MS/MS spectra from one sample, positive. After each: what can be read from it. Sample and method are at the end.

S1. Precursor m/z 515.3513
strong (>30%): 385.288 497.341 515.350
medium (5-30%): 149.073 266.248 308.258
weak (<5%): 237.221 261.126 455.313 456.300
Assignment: Likely formula C27H50N2O5S ([M+H]+, ion C27H51N2O5S+). Likely class: Fatty Acyls. (p = 0.90). Elutes at 2.4 min.
Chance of each structure for C27H50N2O5S [M+H]+: CCCCCCC=CCCCCCCCC(=O)SCCNC(=O)CCNC(=O)C(O)C(C)(C)CO (in silico) (17%); none of these (83%)

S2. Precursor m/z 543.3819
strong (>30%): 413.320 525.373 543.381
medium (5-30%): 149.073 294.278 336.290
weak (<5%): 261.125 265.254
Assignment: Likely formula C29H54N2O5S ([M+H]+, ion C29H55N2O5S+). Likely class: Fatty Acyls. (p = 0.95). Elutes at 3.3 min.
Chance of each structure for C29H54N2O5S [M+H]+: CCCCCCCCC=CCCCCCCCC(=O)SCCNC(=O)CCNC(=O)C(O)C(C)(C)CO (in silico) (17%); none of these (83%)

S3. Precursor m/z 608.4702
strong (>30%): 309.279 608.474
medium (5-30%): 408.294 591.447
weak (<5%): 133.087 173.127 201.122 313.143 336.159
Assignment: Likely formula C32H62O9 ([M+NH4]+, ion C32H66NO9+). Likely class: Fatty Acyls. (p = 0.97). Elutes at 3.0 min.
Chance of each structure for C32H62O9 [M+NH4]+: CCCCCCCCC=CCCCCCCCC(=O)OCCOCCOCCOCCOCCOCCOCCO (in silico) (16%); none of these (84%)

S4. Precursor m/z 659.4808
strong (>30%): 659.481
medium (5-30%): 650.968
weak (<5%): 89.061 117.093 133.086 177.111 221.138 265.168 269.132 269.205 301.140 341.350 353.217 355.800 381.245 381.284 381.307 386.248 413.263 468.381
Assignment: No annotation. Elutes at 3.5 min.

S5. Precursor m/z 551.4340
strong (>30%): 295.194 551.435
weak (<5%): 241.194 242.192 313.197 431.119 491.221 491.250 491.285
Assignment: No confident match or formula. Elutes at 2.3 min.

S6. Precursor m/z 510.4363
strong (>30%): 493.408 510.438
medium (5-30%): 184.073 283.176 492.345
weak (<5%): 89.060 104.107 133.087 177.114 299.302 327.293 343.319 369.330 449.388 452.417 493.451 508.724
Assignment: Likely formula C27H56O7 ([M+NH4]+, ion C27H60NO7+). Likely class: Organooxygen compounds. (p = 0.97). Elutes at 3.1 min.
Chance of each structure for C27H56O7 [M+NH4]+: CCCCCCCCCCCCCCCOCCOCCOCCOCCOCCOCCO (51%); none of these (49%)

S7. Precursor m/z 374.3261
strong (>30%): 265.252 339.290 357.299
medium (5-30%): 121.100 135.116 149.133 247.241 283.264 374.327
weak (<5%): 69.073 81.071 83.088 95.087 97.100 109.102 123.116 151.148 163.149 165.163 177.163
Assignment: [M+NH4]+ of MG 18:1, C21H40O4. (p = 0.91). Elutes at 2.8 min.

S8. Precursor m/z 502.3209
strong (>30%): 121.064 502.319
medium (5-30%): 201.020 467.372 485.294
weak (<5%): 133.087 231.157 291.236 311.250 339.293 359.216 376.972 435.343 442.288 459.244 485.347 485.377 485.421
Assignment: Likely formula C26H44O6S ([M+NH4]+, ion C26H48NO6S+). Likely class: Organic sulfuric acids and derivatives. (p = 0.91). Elutes at 2.9 min.
Chance of each structure for C26H44O6S [M+NH4]+: CCCCCCCCCCCCCCCCCC(=O)OCCc1ccc(OS(=O)(=O)O)cc1 (in silico) (19%); none of these (81%)

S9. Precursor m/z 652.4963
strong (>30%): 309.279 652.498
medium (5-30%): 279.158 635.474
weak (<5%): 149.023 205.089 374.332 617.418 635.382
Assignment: Likely formula C34H66O10 ([M+NH4]+, ion C34H70NO10+). (p = 0.97). Elutes at 2.9 min.
Chance of each structure for C34H66O10 [M+NH4]+: CCCCCCCCC=CCCCCCCCC(=O)OCCOCCOCCOCCOCCOCCOCCOCCO (46%); none of these (54%)

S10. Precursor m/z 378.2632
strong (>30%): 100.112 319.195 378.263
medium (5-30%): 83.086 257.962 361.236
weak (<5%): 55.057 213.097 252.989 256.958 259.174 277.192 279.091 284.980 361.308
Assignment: Not annotated. Elutes at 2.0 min.

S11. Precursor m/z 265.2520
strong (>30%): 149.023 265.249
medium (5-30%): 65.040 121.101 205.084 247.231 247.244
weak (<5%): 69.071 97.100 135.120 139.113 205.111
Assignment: No annotation. Elutes at 2.8 min.

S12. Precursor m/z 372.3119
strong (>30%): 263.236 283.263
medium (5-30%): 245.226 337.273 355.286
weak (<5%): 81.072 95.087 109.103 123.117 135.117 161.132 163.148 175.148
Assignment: [M+NH4]+ of MG 18:2, C21H38O4. (p = 0.92). Elutes at 2.3 min.

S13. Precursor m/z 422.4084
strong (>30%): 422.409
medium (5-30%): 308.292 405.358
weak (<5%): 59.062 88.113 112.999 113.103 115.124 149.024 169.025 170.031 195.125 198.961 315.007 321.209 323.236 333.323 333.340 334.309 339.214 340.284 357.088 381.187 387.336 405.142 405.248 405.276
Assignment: Not annotated. Elutes at 3.3 min.

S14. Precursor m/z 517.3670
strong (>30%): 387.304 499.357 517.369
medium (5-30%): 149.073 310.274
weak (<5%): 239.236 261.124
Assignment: Likely formula C27H52N2O5S ([M+H]+, ion C27H53N2O5S+). Likely class: Fatty Acyls. (p = 0.95). Elutes at 3.2 min.
Chance of each structure for C27H52N2O5S [M+H]+: CCCCCCCCCCCCCCCC(=O)SCCNC(=O)CCNC(=O)C(O)C(C)(C)CO (in silico) (17%); none of these (83%)

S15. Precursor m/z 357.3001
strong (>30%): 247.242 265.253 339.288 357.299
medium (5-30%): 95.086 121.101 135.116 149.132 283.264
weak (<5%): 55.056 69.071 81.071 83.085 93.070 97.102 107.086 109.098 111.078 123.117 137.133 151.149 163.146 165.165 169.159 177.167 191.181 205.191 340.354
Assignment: [M+H]+ of MG 18:1, C21H40O4; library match, given at the level the spectrum supports. The chain is known only by its carbons and double bonds. Belongs to monoacylglycerol. Elutes at 2.8 min.

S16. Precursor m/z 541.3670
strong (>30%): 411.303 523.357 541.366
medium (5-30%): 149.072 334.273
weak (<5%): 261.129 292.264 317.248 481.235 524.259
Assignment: Likely formula C29H52N2O5S ([M+H]+, ion C29H53N2O5S+). Likely class: Fatty Acyls. (p = 0.93). Elutes at 2.7 min.
Chance of each structure for C29H52N2O5S [M+H]+: CCCCCC=CCC=CCCCCCCCC(=O)SCCNC(=O)CCNC(=O)C(O)C(C)(C)CO (in silico) (20%); none of these (80%)

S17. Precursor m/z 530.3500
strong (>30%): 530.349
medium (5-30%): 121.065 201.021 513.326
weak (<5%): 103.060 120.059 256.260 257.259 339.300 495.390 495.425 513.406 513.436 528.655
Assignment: Likely formula C28H48O6S ([M+NH4]+, ion C28H52NO6S+). Likely class: Organic sulfuric acids and derivatives. (p = 0.94). Elutes at 3.7 min.
Chance of each structure for C28H48O6S [M+NH4]+: CCCCCCCCCCCCCCCCCCCC(=O)OCCc1ccc(OS(=O)(=O)O)cc1 (in silico) (21%); none of these (79%)

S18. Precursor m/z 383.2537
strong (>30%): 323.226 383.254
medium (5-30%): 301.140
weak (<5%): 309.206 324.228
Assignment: No confident match or formula. Elutes at 3.3 min.

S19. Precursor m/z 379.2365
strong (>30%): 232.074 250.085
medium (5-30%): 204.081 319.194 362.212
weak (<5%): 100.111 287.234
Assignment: [M+NH4]+ of C24H27NO2: Octocrylene, CCCCC(CC)COC(=O)C(C#N)=C(c1ccccc1)c1ccccc1. Likely class: Benzene and substituted derivatives. (p = 0.93). Elutes at 2.1 min.
Chance of each structure for C24H27NO2 [M+NH4]+: Octocrylene, CCCCC(CC)COC(=O)C(C#N)=C(c1ccccc1)c1ccccc1 (93%); none of these (7%)

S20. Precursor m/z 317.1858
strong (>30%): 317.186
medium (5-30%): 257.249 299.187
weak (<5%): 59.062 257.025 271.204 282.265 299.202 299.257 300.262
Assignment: Unassigned. Elutes at 2.3 min.

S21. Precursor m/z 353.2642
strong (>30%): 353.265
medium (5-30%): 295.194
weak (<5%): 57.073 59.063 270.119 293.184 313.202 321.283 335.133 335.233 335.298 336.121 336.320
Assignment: No confident match or formula. Elutes at 2.3 min.

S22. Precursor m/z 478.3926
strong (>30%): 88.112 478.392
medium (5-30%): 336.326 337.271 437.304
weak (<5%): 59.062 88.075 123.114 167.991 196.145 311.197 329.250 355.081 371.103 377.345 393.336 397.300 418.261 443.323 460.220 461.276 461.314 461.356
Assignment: No annotation. Elutes at 2.7 min.

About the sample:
Organism or sample type: Aedes albopictus
Method: QTOF positive mode
Material: eggs
Treatment: short day photoperiod (8h light:16h dark), diapause
Time: 11 days post-oviposition
Dataset: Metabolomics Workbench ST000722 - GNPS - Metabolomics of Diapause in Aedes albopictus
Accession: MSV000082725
